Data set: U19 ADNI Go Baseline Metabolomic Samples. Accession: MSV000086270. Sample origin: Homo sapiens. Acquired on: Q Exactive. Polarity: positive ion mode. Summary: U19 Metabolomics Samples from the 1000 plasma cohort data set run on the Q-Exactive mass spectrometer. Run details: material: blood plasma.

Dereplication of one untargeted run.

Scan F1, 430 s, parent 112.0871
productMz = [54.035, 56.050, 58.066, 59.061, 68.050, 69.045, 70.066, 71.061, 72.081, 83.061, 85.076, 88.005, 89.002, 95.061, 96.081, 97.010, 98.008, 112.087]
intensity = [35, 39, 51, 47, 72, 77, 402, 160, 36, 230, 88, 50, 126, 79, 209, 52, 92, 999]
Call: Composition C5H10N3+; not identified further. (p = 1.00).
Annotated peaks: 112.087: C5H10N3+ (precursor); 95.061: C5H7N2+; 85.076: C4H9N2+; 83.061: C4H7N2+; 72.081: C4H10N+; 71.061: C3H7N2+; 70.066: C4H8N+; 69.045: C3H5N2+; 68.050: C4H6N+; 59.061: C2H7N2+; 58.066: C3H8N+; 56.050: C3H6N+; 54.035: C3H4N+

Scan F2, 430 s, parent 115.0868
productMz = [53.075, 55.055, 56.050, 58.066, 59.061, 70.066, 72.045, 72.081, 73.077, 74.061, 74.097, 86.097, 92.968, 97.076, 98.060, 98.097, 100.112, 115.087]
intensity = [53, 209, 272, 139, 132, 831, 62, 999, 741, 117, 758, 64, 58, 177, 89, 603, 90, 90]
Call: Likely formula C5H10N2O ([M+H]+, ion C5H11N2O+). (p = 0.95).
Annotated peaks: 115.087: C5H11N2O+ (precursor); 98.060: C5H8NO+; 97.076: C5H9N2+; 74.061: C3H8NO+; 73.077: C3H9N2+; 72.081: C4H10N+; 72.045: C3H6NO+; 70.066: C4H8N+; 59.061: C2H7N2+; 58.066: C3H8N+; 56.050: C3H6N+; 55.055: C4H7+

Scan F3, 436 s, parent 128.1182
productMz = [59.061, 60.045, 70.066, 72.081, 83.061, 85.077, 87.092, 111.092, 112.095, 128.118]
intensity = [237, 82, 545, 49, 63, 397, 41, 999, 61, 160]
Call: Composition C6H14N3+; not identified further. (p = 1.00).
Ranked candidates for C6H13N3 [M+H]+: 2-(2-methyl-4,5-dihydroimidazol-1-yl)ethanamine, CC1=NCCN1CCN (10%); none of these (90%)
Annotated peaks: 128.118: C6H14N3+ (precursor); 111.092: C6H11N2+; 87.092: C4H11N2+; 85.077: C4H9N2+; 83.061: C4H7N2+; 72.081: C4H10N+; 70.066: C4H8N+; 59.061: C2H7N2+
